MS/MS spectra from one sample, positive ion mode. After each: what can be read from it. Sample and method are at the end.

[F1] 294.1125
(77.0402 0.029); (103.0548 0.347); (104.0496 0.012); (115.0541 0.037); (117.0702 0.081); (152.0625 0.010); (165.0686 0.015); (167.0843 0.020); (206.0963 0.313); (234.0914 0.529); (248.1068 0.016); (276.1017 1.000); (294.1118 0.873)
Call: [M+H]+, C18H15NO3, O=C(O)CCc1nc(-c2ccccc2)c(-c2ccccc2)o1, oxaprozin [level 2]. RT 0.4 min.
Peak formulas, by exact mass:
294.1118: C18H16NO3+ (precursor)
276.1017: C18H14NO2+
234.0914: C16H12NO+ (*Cc1nc(-c2ccccc2)c(-c2ccccc2)o1)
206.0963: C15H12N+
117.0702: C9H9+
103.0548: C8H7+

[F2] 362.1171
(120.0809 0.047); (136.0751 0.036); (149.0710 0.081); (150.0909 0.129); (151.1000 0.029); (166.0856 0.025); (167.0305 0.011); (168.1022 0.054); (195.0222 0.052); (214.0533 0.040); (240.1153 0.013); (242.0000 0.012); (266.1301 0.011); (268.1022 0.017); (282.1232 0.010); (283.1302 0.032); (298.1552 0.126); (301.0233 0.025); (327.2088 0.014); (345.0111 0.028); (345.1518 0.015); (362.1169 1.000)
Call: C17H19N3O4S, seen as [M+H]+; assigned to Omeprazole sulfone, COc1ccc2nc(S(=O)(=O)Cc3ncc(C)c(OC)c3C)[nH]c2c1. Likely class: Benzimidazoles. (p = 0.92). RT 0.5 min.
Candidates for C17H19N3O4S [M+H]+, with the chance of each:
Omeprazole sulfone, COc1ccc2nc(S(=O)(=O)Cc3ncc(C)c(OC)c3C)[nH]c2c1 (0.92)
other (0.08)
Peak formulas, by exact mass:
362.1169: C17H20N3O4S+ (precursor)
298.1552: C17H20N3O2+
283.1302: C16H17N3O2+•
282.1232: C16H16N3O2+
268.1022: C13H18NO3S+
266.1301: C16H16N3O+
214.0533: C9H12NO3S+ (*S(=O)(=O)Cc1ncc(C)c(OC)c1C)
168.1022: C9H14NO2+
166.0856: C9H12NO2+
151.1000: C9H13NO+•
150.0909: C9H12NO+ (*Cc1ncc(C)c(OC)c1C)
149.0710: C8H9N2O+ (*c1nc2ccc(OC)cc2[nH]1)
136.0751: C8H10NO+ (*c1ncc(C)c(OC)c1C)
120.0809: C8H10N+

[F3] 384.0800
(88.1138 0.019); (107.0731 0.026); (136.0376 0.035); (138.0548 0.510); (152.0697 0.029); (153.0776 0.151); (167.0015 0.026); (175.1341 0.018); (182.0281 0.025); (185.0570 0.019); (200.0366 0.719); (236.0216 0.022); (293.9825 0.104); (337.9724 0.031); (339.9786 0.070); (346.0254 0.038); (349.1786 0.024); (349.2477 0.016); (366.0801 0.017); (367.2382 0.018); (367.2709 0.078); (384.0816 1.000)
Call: Level 3: C16H15F2N3O4S | [M+H]+ | Pantoprazole or isomer | COc1ccnc(CS(=O)c2nc3ccc(OC(F)F)cc3[nH]2)c1OC. RT 0.5 min.
Peak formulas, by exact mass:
384.0816: C16H16F2N3O4S+ (precursor)
153.0776: C8H11NO2+•
152.0697: C8H10NO2+
138.0548: C7H8NO2+

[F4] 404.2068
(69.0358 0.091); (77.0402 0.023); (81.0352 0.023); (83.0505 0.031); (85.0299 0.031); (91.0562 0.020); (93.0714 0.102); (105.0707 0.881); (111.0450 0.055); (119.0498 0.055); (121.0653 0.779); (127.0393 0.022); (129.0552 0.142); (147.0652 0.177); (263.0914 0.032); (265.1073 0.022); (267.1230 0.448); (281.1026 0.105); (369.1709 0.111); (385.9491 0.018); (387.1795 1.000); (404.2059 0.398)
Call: C22H30NO6+; most likely C22H26O6 as [M+NH4]+. No structure assigned. (p = 0.99). RT 0.5 min.
Candidates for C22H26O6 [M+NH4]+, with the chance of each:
Cc1ccc(C2OC3COC(c4ccc(C)cc4)OC3C(C(O)CO)O2)cc1 (0.47)
Cc1cccc(C2OC3COC(c4cccc(C)c4)OC3C(C(O)CO)O2)c1 (0.06)
Cc1ccccc1C1OC2COC(c3ccccc3C)OC2C(C(O)CO)O1 (0.05)
Cc1ccc(C2OCC(C3OC(c4ccc(C)cc4)OC3C(O)CO)O2)cc1 (0.04)
other (0.38)
Peak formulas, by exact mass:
404.2059: C22H30NO6+ (precursor)
387.1795: C22H27O6+
369.1709: C22H25O5+
281.1026: C14H17O6+
267.1230: C14H19O5+
147.0652: C6H11O4+
129.0552: C6H9O3+
121.0653: C8H9O+
119.0498: C8H7O+
111.0450: C6H7O2+
105.0707: C8H9+

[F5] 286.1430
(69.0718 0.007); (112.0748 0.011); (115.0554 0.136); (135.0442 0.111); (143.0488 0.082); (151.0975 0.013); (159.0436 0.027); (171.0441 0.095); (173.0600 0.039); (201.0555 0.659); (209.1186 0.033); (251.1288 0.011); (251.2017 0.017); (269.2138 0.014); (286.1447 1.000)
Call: Neutral formula C17H19NO3 ([M+H]+); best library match Piperine, SMILES C(=O)(C=CC=Cc1ccc2c(c1)OCO2)N1CCCCC1. RT 0.6 min.
Peak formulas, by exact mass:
286.1447: C17H20NO3+ (precursor)
201.0555: C12H9O3+ (*C(=O)C=CC=Cc1ccc2c(c1)OCO2)
173.0600: C11H9O2+ (*C=CC=Cc1ccc2c(c1)OCO2)
171.0441: C11H7O2+
159.0436: C10H7O2+
143.0488: C10H7O+
135.0442: C8H7O2+
115.0554: C9H7+

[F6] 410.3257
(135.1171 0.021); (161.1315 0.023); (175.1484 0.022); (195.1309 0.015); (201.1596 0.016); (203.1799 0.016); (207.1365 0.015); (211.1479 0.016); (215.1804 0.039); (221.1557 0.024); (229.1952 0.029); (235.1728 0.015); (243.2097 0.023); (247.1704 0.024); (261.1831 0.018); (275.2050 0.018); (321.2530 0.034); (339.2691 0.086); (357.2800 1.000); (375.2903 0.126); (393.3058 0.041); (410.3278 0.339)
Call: ChenoDeoxyCholic acid, CC(CCC(=O)O)C1CCC2C3C(O)CC4CC(O)CCC4(C)C3CCC12C or a close isomer (C24H40O4, [M+NH4]+). (p = 0.96). RT 0.6 min.
Candidates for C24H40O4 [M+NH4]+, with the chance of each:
Deoxycholic acid, CC(CCC(=O)O)C1CCC2C3CCC4CC(O)CCC4(C)C3CC(O)C12C (0.30)
ChenoDeoxyCholic acid, CC(CCC(=O)O)C1CCC2C3C(O)CC4CC(O)CCC4(C)C3CCC12C (0.11)
Hyodeoxycholic acid, CC(CCC(=O)O)C1CCC2C3CC(O)C4CC(O)CCC4(C)C3CCC12C (0.09)
11beta,12beta-Dihydroxy-5beta-cholan-24-oic Acid, CC(CCC(=O)O)C1CCC2C3CCC4CCCCC4(C)C3C(O)C(O)C12C (0.05)
CC(CCC(=O)O)C1CCC2C3CCC4CC(O)CCC4(C)C3C(O)CC12C (0.05)
other (0.40)
Peak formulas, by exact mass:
410.3278: C24H44NO4+ (precursor)
375.2903: C24H39O3+
357.2800: C24H37O2+
339.2691: C24H35O+

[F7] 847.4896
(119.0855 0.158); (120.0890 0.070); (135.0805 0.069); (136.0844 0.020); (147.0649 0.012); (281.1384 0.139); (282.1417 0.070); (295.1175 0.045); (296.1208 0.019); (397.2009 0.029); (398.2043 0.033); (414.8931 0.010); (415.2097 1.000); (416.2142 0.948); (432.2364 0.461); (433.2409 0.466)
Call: No annotation. RT 0.6 min.

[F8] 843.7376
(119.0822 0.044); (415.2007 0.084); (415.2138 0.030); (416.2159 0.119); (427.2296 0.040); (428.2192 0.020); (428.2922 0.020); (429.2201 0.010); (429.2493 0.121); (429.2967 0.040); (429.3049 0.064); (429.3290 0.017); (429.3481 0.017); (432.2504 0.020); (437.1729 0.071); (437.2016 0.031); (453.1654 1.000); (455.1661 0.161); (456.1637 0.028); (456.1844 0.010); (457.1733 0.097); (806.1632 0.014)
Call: No annotation. RT 0.7 min.

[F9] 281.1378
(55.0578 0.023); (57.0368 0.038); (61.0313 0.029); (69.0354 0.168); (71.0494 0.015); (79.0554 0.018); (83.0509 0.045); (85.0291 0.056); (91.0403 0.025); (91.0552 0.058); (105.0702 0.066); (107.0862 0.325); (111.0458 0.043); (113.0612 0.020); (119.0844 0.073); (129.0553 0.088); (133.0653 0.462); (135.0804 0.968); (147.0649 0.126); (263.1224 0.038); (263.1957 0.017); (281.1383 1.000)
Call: Ion formula C15H21O5+; adduct and structure open. (p = 0.99). RT 0.7 min.
Peak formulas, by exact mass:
281.1383: C15H21O5+ (precursor)
147.0649: C6H11O4+
135.0804: C9H11O+
133.0653: C9H9O+
129.0553: C6H9O3+
107.0862: C8H11+
105.0702: C8H9+
91.0552: C7H7+
85.0291: C4H5O2+

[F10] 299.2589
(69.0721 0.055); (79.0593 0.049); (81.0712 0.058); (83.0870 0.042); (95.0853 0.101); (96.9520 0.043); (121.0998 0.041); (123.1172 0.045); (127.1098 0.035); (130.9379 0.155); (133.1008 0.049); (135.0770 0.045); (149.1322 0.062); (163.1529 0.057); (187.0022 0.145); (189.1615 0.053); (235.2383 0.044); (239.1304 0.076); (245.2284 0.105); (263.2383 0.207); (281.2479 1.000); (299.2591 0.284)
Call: C18H35O3+; most likely C18H34O3 as [M+H]+. No structure assigned. (p = 0.94). RT 0.9 min.
Candidates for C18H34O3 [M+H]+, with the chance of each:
10-Oxooctadecanoic acid, CCCCCCCCC(=O)CCCCCCCCC(=O)O (0.16)
FA 18:1+1O, CCCCCCCCC1OC1CCCCCCCC(=O)O (0.07)
9-Oxooctadecanoic acid, CCCCCCCCCC(=O)CCCCCCCC(=O)O (0.04)
8-oxo-octadecanoic acid, CCCCCCCCCCC(=O)CCCCCCC(=O)O (0.04)
other (0.69)
Peak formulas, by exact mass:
299.2591: C18H35O3+ (precursor)
281.2479: C18H33O2+
263.2383: C18H31O+
245.2284: C18H29+
149.1322: C11H17+
133.1008: C10H13+
123.1172: C9H15+
95.0853: C7H11+
81.0712: C6H9+

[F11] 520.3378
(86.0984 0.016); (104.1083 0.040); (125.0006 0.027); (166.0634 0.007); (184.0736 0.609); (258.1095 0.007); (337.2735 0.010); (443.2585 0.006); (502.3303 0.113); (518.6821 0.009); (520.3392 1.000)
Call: lysophosphatidylcholine; LPC 18:2; C26H50NO7P; [M+H]+. RT 1.2 min.
Peak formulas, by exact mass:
520.3392: C26H51NO7P+ (precursor)
502.3303: C26H49NO6P+
184.0736: C5H15NO4P+
125.0006: C2H6O4P+
104.1083: C5H14NO+

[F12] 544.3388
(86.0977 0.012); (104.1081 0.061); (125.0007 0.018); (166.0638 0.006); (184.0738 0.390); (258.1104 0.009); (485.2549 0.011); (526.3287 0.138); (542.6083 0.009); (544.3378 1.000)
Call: [M+H]+ of LPC 20:4, C28H50NO7P (rule-based lipid annotation). RT 1.2 min.
Peak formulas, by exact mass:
544.3378: C28H51NO7P+ (precursor)
526.3287: C28H49NO6P+
184.0738: C5H15NO4P+
125.0007: C2H6O4P+
104.1081: C5H14NO+

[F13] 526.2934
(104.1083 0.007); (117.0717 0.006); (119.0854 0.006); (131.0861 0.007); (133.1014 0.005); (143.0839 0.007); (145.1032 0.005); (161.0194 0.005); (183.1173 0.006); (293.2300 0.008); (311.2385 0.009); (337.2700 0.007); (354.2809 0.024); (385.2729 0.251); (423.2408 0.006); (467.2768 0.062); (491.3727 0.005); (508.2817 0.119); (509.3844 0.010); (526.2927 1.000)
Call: LPE 22:6, C27H44NO7P, [M+H]+; lysophosphatidylethanolamine by its class-specific fragments. The chain is known only by its carbons and double bonds. RT 1.3 min.
Peak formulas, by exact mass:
526.2927: C27H45NO7P+ (precursor)
508.2817: C27H43NO6P+
354.2809: C24H36NO+

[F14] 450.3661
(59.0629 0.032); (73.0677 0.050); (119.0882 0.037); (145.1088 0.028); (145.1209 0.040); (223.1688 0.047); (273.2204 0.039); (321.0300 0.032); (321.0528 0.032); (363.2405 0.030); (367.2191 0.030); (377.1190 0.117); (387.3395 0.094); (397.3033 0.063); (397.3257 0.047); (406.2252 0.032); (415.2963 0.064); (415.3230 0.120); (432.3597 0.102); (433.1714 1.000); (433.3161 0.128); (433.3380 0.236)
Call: No annotation. RT 1.3 min.

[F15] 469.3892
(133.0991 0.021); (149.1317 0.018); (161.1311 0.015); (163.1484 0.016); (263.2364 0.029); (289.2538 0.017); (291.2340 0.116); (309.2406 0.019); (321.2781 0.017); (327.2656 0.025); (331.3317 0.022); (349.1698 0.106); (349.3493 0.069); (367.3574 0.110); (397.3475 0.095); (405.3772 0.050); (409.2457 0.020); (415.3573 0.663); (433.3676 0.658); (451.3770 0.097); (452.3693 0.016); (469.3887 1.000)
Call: C28H53O5+; most likely C28H52O5 as [M+H]+. No structure assigned. (p = 0.87). RT 1.4 min.
Peak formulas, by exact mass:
469.3887: C28H53O5+ (precursor)
451.3770: C28H51O4+
433.3676: C28H49O3+
415.3573: C28H47O2+
397.3475: C28H45O+
367.3574: C24H47O2+
349.3493: C24H45O+
263.2364: C18H31O+

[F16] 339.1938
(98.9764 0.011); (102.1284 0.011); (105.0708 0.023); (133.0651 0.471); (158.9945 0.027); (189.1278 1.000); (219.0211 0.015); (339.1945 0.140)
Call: Ion formula C22H27O3+; adduct and structure open. (p = 0.99). RT 1.5 min.
Peak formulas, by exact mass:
339.1945: C22H27O3+ (precursor)
189.1278: C13H17O+
133.0651: C9H9O+

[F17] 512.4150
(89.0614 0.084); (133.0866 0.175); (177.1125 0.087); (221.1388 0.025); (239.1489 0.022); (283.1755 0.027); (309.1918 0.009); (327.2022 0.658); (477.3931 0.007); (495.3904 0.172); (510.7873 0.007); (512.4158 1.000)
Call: C26H58NO8+; most likely C26H54O8 as [M+NH4]+. No structure assigned. (p = 0.97). RT 1.6 min.
Candidates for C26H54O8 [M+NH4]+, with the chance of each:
Dodecylheptaglycol, CCCCCCCCCCCCOCCOCCOCCOCCOCCOCCOCCO (0.18)
CCCCCCCCCCC(C)OCCOCCOCCOCCOCCOCCOCCO (in silico) (0.07)
CCCCCCCC(CCCC)OCCOCCOCCOCCOCCOCCOCCO (0.06)
other (0.69)
Peak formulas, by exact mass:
512.4158: C26H58NO8+ (precursor)
495.3904: C26H55O8+
327.2022: C14H31O8+
283.1755: C12H27O7+
177.1125: C8H17O4+
133.0866: C6H13O3+

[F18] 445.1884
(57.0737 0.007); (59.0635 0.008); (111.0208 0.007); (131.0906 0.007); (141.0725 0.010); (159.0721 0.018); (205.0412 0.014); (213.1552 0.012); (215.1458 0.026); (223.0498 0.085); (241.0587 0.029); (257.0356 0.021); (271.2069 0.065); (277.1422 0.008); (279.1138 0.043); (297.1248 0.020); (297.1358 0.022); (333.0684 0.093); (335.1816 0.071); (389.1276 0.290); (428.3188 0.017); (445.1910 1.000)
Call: Not annotated. RT 1.6 min.

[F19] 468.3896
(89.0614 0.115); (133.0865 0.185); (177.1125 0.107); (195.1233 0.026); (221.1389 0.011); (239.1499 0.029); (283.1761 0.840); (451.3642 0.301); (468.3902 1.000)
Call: C24H54NO7+; most likely C24H50O7 as [M+NH4]+. No structure assigned. (p = 0.98). RT 1.6 min.
Candidates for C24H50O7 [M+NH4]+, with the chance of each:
Hexaethylene glycol monododecyl ether, CCCCCCCCCCCCOCCOCCOCCOCCOCCOCCO (0.45)
CCCCCCCCCCC(C)OCCOCCOCCOCCOCCOCCO (in silico) (0.04)
CCCCCCCC(CCCC)OCCOCCOCCOCCOCCOCCO (0.03)
other (0.48)
Peak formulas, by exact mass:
468.3902: C24H54NO7+ (precursor)
451.3642: C24H51O7+
283.1761: C12H27O7+

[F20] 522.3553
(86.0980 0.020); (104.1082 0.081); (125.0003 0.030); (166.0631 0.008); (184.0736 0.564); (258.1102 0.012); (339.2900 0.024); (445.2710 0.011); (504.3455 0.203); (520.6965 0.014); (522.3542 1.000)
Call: Level 3: LPC 18:1 | C26H52NO7P | [M+H]+. The chain is known only by its carbons and double bonds. RT 1.6 min.
Peak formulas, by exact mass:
522.3542: C26H53NO7P+ (precursor)
504.3455: C26H51NO6P+
339.2900: C21H39O3+
184.0736: C5H15NO4P+
125.0003: C2H6O4P+
104.1082: C5H14NO+

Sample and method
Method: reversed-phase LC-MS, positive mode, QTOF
Run type: pooled QC
Study: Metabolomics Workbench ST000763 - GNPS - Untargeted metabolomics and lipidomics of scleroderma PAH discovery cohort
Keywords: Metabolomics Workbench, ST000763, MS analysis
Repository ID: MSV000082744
